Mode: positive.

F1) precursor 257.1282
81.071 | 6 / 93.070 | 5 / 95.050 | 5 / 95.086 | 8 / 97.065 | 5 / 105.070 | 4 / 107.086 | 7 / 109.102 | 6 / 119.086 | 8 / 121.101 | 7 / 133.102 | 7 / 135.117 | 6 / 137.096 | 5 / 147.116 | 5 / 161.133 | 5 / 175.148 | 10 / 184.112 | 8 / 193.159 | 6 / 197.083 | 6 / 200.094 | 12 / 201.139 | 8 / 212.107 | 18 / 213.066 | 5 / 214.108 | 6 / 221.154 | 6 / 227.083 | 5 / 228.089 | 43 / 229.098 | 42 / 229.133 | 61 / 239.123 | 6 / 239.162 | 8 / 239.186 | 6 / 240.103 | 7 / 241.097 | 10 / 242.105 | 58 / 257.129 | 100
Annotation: The ion is C15H17N2O2+. RT = 440 s.
Fragment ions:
  257.129: precursor
  242.105: C14H14N2O2+•
  241.097: C14H13N2O2+ (CH4 lost)
  240.103: C15H14NO2+ (NH3 lost)
  229.133: C14H17N2O+ (CO lost)
  229.098: C13H13N2O2+ (C2H4 lost)
  227.083: C13H11N2O2+ (C2H6 lost)
  213.066: C12H9N2O2+ (C3H8 lost)
  212.107: C14H14NO+ (CH3NO lost)
  201.139: C13H17N2+ (C2O2 lost)
  184.112: C13H14N+ (C2H3NO2 lost)
  161.133: C12H17+ (C3N2O2 lost)
  147.116: C11H15+
  137.096: C9H13O+
  133.102: C10H13+
  121.101: C9H13+
  119.086: C9H11+
  109.102: C8H13+
  107.086: C8H11+
  105.070: C8H9+
  97.065: C6H9O+
  95.086: C7H11+
  95.050: C6H7O+
  93.070: C7H9+
  81.071: C6H9+

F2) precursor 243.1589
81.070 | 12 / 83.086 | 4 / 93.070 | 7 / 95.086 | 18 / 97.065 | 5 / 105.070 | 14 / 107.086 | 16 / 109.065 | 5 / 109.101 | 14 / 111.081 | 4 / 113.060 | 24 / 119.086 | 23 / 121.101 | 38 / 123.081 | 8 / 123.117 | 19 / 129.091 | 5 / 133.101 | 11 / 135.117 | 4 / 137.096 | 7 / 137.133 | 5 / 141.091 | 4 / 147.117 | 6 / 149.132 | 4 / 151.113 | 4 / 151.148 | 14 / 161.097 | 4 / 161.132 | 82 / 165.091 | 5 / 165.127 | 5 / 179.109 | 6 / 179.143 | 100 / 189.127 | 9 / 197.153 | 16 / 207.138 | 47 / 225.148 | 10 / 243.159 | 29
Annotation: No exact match. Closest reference: Dodecanedioic acid, O=C(O)CCCCCCCCCCC(=O)O ([M+H]+ 231.1591), shifted by +12.0000 (+C). Formula C13H22O4, [M+H]+. The scaffold is a hypothesis. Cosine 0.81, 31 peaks. RT = 436 s.
Fragment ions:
  243.159: precursor
  225.148: C13H21O3+ (H2O lost)
  207.138: C13H19O2+ (2 H2O lost)
  197.153: C12H21O2+ (CH2O2 lost)
  189.127: C13H17O+ (3 H2O lost)
  179.143: C12H19O+ (CH2O2 + H2O lost)
  161.132: C12H17+ (CH6O4 lost)
  149.132: C11H17+ (C2H6O4 lost)
  147.117: C11H15+ (C2H8O4 lost)
  141.091: C8H13O2+
  137.133: C10H17+
  137.096: C9H13O+
  135.117: C10H15+
  133.101: C10H13+
  129.091: C7H13O2+
  123.117: C9H15+
  123.081: C8H11O+
  121.101: C9H13+
  119.086: C9H11+
  113.060: C6H9O2+
  111.081: C7H11O+
  109.101: C8H13+
  109.065: C7H9O+
  107.086: C8H11+
  105.070: C8H9+
  97.065: C6H9O+
  95.086: C7H11+
  93.070: C7H9+
  83.086: C6H11+
  81.070: C6H9+

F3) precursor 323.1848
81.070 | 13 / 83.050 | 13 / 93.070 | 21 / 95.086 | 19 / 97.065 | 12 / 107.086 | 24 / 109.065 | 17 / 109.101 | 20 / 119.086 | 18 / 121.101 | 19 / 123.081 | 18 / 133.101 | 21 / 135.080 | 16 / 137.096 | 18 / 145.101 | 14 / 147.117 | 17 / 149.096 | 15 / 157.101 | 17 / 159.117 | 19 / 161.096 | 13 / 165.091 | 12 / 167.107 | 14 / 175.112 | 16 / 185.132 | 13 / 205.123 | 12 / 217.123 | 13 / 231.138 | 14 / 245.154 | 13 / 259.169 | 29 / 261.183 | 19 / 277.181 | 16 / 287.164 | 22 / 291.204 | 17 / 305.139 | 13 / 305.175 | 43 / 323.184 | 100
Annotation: Unassigned. RT = 438 s

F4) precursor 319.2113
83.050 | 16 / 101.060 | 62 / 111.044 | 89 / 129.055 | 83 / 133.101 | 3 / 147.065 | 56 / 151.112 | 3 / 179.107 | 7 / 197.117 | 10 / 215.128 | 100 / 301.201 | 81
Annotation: C16H31O6+; most likely C16H30O6 as [M+H]+. No structure assigned. Class: Fatty Acyls. RT = 445 s.
Fragment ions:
  301.201: C16H29O5+ (H2O lost)
  215.128: C11H19O4+
  147.065: C6H11O4+
  129.055: C6H9O3+
  111.044: C6H7O2+
  101.060: C5H9O2+
  83.050: C5H7O+
Candidates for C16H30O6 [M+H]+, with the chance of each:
  bis(3-hydroxy-2,2-dimethylpropyl) hexanedioate, CC(C)(CO)COC(=O)CCCCC(=O)OCC(C)(C)CO: 21%
  bis(5-hydroxypentyl) hexanedioate, O=C(CCCCC(=O)OCCCCCO)OCCCCCO: 5%
  not listed: 74%

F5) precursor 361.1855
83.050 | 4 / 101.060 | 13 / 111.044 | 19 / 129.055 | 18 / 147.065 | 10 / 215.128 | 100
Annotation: The ion is C17H29O8+. Class: Carboxylic acids and derivatives. RT = 437 s.
Fragment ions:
  215.128: C11H19O4+
  147.065: C6H11O4+
  129.055: C6H9O3+
  111.044: C6H7O2+
  101.060: C5H9O2+

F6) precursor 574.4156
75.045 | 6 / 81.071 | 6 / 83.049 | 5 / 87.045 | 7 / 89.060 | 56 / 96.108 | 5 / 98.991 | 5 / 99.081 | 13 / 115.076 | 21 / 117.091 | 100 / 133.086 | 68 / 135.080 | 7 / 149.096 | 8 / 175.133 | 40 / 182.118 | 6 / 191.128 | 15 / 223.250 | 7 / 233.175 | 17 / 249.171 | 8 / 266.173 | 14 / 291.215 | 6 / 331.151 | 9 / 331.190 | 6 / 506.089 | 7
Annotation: C27H60NO11+; most likely C27H56O11 as [M+NH4]+. No structure assigned. Class: Organooxygen compounds. RT = 441 s.
Fragment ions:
  249.171: C12H25O5+
  233.175: C12H25O4+
  191.128: C9H19O4+
  182.118: C10H16NO2+
  175.133: C9H19O3+
  149.096: C10H13O+
  135.080: C9H11O+
  133.086: C6H13O3+
  117.091: C6H13O2+
  115.076: C6H11O2+
  99.081: C6H11O+
  89.060: C4H9O2+
  87.045: C4H7O2+
  83.049: C5H7O+
  81.071: C6H9+
  75.045: C3H7O2+
Candidates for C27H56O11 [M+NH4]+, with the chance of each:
  CC(O)COC(C)COC(C)COC(C)COC(C)COC(C)COC(C)COC(C)COC(CO)CO (in silico): 7%
  CC(CO)OCC(C)OCC(C)OCC(C)OCC(C)OCC(C)OCC(C)OCCOCCOCCO (in silico): 7%
  not listed: 86%

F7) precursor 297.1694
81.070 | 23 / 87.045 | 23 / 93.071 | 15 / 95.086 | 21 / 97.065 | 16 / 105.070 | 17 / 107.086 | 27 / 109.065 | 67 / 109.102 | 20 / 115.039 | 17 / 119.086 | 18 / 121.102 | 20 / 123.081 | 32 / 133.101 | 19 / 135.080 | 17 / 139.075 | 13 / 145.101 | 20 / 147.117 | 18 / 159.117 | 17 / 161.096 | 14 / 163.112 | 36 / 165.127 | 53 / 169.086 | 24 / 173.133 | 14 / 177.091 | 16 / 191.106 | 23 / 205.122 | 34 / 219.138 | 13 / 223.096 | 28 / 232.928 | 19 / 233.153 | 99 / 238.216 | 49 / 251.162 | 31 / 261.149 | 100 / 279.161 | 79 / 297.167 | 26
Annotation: The ion is C16H25O5+. RT = 439 s.
Fragment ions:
  297.167: precursor
  279.161: C16H23O4+ (H2O lost)
  261.149: C16H21O3+ (2 H2O lost)
  233.153: C15H21O2+ (CH2O2 + H2O lost)
  223.096: C12H15O4+ (C4H10O lost)
  219.138: C14H19O2+ (C2H6O3 lost)
  205.122: C13H17O2+ (C3H8O3 lost)
  191.106: C12H15O2+
  177.091: C11H13O2+
  173.133: C13H17+
  169.086: C9H13O3+
  165.127: C11H17O+
  163.112: C11H15O+
  161.096: C11H13O+
  159.117: C12H15+
  147.117: C11H15+
  145.101: C11H13+
  139.075: C8H11O2+
  135.080: C9H11O+
  133.101: C10H13+
  123.081: C8H11O+
  121.102: C9H13+
  119.086: C9H11+
  115.039: C5H7O3+
  109.102: C8H13+
  109.065: C7H9O+
  107.086: C8H11+
  105.070: C8H9+
  97.065: C6H9O+
  95.086: C7H11+
  93.071: C7H9+
  87.045: C4H7O2+
  81.070: C6H9+

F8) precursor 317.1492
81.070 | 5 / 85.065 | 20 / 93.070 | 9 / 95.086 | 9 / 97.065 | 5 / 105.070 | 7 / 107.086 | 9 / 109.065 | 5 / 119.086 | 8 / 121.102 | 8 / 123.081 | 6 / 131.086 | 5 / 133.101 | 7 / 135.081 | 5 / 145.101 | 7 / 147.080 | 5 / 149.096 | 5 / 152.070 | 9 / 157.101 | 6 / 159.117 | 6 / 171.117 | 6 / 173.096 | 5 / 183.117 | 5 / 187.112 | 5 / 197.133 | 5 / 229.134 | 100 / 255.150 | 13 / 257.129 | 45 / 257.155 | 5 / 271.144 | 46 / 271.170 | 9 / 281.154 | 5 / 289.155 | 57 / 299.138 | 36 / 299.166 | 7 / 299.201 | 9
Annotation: The ion is C17H21N2O4+. RT = 440 s.
Fragment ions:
  289.155: C16H21N2O3+ (CO lost)
  271.144: C16H19N2O2+ (CH2O2 lost)
  257.129: C15H17N2O2+ (C2H4O2 lost)
  255.150: C16H19N2O+ (CH2O3 lost)
  229.134: C14H17N2O+ (C3H4O3 lost)
  197.133: C15H17+
  187.112: C13H15O+
  183.117: C14H15+
  173.096: C12H13O+
  171.117: C13H15+
  159.117: C12H15+
  157.101: C12H13+
  152.070: C8H10NO2+
  149.096: C10H13O+
  147.080: C10H11O+
  145.101: C11H13+
  135.081: C9H11O+
  133.101: C10H13+
  131.086: C10H11+
  123.081: C8H11O+
  121.102: C9H13+
  119.086: C9H11+
  109.065: C7H9O+
  107.086: C8H11+
  105.070: C8H9+
  97.065: C6H9O+
  95.086: C7H11+
  93.070: C7H9+
  85.065: C5H9O+
  81.070: C6H9+

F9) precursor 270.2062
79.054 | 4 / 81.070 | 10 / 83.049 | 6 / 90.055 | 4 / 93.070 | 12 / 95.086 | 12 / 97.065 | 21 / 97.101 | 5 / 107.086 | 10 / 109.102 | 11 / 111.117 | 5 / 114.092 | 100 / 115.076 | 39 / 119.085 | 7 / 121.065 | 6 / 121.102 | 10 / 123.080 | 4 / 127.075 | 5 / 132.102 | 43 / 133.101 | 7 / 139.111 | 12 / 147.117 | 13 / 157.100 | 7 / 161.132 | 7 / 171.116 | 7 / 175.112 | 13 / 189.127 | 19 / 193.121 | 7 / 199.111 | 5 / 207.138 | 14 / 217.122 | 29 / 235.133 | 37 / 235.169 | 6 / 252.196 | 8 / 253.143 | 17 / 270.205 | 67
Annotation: Not annotated. RT = 442 s

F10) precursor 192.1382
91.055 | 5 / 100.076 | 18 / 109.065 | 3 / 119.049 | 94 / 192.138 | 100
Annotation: [M+H]+ of C12H17NO: DEET, CCN(CC)C(=O)c1cccc(C)c1, or an isomer much like it. Class: Benzene and substituted derivatives. RT = 442 s.
Fragment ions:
  192.138: precursor
  119.049: C8H7O+ (C4H11N lost)
  100.076: C5H10NO+ (C7H8 lost)
  91.055: C7H7+
Candidates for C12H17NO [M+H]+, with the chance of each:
  DEET, CCN(CC)C(=O)c1cccc(C)c1: 36%
  not listed: 64%

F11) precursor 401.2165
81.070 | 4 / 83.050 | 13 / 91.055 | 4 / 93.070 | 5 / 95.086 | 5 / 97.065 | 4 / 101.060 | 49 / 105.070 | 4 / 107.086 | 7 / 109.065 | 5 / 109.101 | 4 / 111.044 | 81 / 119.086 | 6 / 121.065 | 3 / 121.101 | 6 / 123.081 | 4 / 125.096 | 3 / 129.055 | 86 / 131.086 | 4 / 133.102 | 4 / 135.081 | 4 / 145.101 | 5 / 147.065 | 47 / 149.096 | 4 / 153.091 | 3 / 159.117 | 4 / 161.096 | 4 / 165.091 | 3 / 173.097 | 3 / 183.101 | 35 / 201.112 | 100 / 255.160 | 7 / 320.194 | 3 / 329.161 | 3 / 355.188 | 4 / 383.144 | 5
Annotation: The ion is C20H33O8+. Class: Carboxylic acids and derivatives. RT = 444 s.
Fragment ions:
  255.160: C14H23O4+
  201.112: C10H17O4+
  183.101: C10H15O3+
  159.117: C12H15+
  147.065: C6H11O4+
  145.101: C11H13+
  133.102: C10H13+
  129.055: C6H9O3+
  121.101: C9H13+
  119.086: C9H11+
  111.044: C6H7O2+
  109.101: C8H13+
  109.065: C7H9O+
  107.086: C8H11+
  105.070: C8H9+
  101.060: C5H9O2+
  97.065: C6H9O+
  95.086: C7H11+
  93.070: C7H9+
  91.055: C7H7+
  83.050: C5H7O+

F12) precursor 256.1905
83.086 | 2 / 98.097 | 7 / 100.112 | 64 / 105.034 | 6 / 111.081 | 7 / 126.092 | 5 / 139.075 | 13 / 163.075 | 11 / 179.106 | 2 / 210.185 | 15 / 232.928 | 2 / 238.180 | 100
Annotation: C14H26NO3+; most likely C14H25NO3 as [M+H]+. No structure assigned. RT = 439 s.
Fragment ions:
  238.180: C14H24NO2+ (H2O lost)
  210.185: C13H24NO+ (CH2O2 lost)
  139.075: C8H11O2+
  126.092: C7H12NO+
  111.081: C7H11O+
  105.034: C7H5O+
  100.112: C6H14N+
  98.097: C6H12N+

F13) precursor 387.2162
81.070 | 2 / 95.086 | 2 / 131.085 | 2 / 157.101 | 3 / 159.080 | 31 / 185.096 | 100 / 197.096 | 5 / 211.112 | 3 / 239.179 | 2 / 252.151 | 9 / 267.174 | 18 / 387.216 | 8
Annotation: The ion is C23H31O5+. RT = 437 s.
Fragment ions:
  387.216: precursor
  267.174: C19H23O+
  197.096: C14H13O+
  185.096: C13H13O+
  159.080: C11H11O+

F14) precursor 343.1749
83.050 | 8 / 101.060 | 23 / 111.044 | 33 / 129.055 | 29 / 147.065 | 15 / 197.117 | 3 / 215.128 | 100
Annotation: The ion is C17H27O7+. RT = 435 s.
Fragment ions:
  215.128: C11H19O4+
  147.065: C6H11O4+
  129.055: C6H9O3+
  111.044: C6H7O2+
  101.060: C5H9O2+
  83.050: C5H7O+

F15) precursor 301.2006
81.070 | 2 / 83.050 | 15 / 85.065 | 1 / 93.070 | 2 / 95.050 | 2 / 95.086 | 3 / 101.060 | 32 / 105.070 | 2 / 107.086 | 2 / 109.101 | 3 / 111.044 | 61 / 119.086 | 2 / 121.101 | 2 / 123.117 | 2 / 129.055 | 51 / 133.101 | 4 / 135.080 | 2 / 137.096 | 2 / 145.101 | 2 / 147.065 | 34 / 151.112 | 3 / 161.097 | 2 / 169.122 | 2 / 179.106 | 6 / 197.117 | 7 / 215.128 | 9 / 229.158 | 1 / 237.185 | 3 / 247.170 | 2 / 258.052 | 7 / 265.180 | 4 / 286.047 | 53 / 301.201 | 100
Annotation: The ion is C16H29O5+. RT = 443 s.
Fragment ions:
  301.201: precursor
  265.180: C16H25O3+ (2 H2O lost)
  237.185: C15H25O2+ (CH2O2 + H2O lost)
  215.128: C11H19O4+ (C5H10O lost)
  197.117: C11H17O3+
  151.112: C10H15O+
  147.065: C6H11O4+
  133.101: C10H13+
  129.055: C6H9O3+
  111.044: C6H7O2+
  109.101: C8H13+
  101.060: C5H9O2+
  95.086: C7H11+
  83.050: C5H7O+

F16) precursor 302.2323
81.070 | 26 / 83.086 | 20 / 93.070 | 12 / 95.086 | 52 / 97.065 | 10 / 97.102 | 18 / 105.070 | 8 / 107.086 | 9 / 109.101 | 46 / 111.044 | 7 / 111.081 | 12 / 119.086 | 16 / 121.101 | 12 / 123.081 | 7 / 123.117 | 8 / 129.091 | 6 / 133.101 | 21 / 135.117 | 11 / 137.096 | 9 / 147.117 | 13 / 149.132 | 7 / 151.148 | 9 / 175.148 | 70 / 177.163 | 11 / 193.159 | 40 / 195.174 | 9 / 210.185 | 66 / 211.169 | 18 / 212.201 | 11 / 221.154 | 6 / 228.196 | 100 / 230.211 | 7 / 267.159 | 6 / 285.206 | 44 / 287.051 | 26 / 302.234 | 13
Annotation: The ion is C16H32NO4+. RT = 446 s.
Fragment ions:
  302.234: precursor
  285.206: C16H29O4+ (NH3 lost)
  230.211: C13H28NO2+ (C3H4O2 lost)
  228.196: C13H26NO2+ (C3H6O2 lost)
  221.154: C14H21O2+ (C2H11NO2 lost)
  212.201: C13H26NO+ (C3H6O3 lost)
  211.169: C13H23O2+ (C3H9NO2 lost)
  210.185: C13H24NO+ (C3H8O3 lost)
  195.174: C13H23O+
  193.159: C13H21O+
  177.163: C13H21+
  175.148: C13H19+
  151.148: C11H19+
  149.132: C11H17+
  147.117: C11H15+
  137.096: C9H13O+
  135.117: C10H15+
  133.101: C10H13+
  129.091: C7H13O2+
  123.117: C9H15+
  123.081: C8H11O+
  121.101: C9H13+
  119.086: C9H11+
  111.081: C7H11O+
  111.044: C6H7O2+
  109.101: C8H13+
  107.086: C8H11+
  105.070: C8H9+
  97.102: C7H13+
  97.065: C6H9O+
  95.086: C7H11+
  93.070: C7H9+
  83.086: C6H11+
  81.070: C6H9+

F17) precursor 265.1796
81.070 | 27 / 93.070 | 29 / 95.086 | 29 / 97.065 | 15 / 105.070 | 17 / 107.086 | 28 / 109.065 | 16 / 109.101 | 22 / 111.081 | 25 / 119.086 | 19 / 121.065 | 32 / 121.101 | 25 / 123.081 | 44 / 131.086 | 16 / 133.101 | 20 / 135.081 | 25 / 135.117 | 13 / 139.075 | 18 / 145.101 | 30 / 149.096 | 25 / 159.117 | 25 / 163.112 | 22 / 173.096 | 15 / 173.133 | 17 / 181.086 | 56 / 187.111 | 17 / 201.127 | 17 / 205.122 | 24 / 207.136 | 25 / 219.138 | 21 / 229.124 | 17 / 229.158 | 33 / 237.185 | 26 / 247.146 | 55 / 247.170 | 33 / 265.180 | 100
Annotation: The ion is C16H25O3+. RT = 441 s.
Fragment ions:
  265.180: precursor
  247.170: C16H23O2+ (H2O lost)
  237.185: C15H25O2+ (CO lost)
  229.158: C16H21O+ (2 H2O lost)
  219.138: C14H19O2+ (C2H6O lost)
  205.122: C13H17O2+ (C3H8O lost)
  201.127: C14H17O+ (C2H8O2 lost)
  187.111: C13H15O+ (C3H10O2 lost)
  181.086: C10H13O3+ (C6H12 lost)
  173.133: C13H17+ (C3H8O3 lost)
  163.112: C11H15O+
  159.117: C12H15+
  149.096: C10H13O+
  145.101: C11H13+
  139.075: C8H11O2+
  135.117: C10H15+
  135.081: C9H11O+
  133.101: C10H13+
  131.086: C10H11+
  123.081: C8H11O+
  121.101: C9H13+
  121.065: C8H9O+
  119.086: C9H11+
  111.081: C7H11O+
  109.101: C8H13+
  109.065: C7H9O+
  107.086: C8H11+
  105.070: C8H9+
  97.065: C6H9O+
  95.086: C7H11+
  93.070: C7H9+
  81.070: C6H9+

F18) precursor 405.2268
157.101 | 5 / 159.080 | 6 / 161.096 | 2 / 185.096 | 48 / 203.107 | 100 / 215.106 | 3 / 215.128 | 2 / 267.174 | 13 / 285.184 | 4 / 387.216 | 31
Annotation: The ion is C23H33O6+. RT = 437 s.
Fragment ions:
  387.216: C23H31O5+ (H2O lost)
  285.184: C19H25O2+
  267.174: C19H23O+
  203.107: C13H15O2+
  185.096: C13H13O+
  159.080: C11H11O+
  157.101: C12H13+

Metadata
Source given for the study: environmental samples
Instrument: Q Exactive
Sample metadata: method: C18 reverse phase, Q Exactive; material: seawater dissolved organic matter; setting: nearshore; depth (m): 14; extract: solid phase extraction (PPL), methanol elution
Project: DOM samples from Aruba 2019
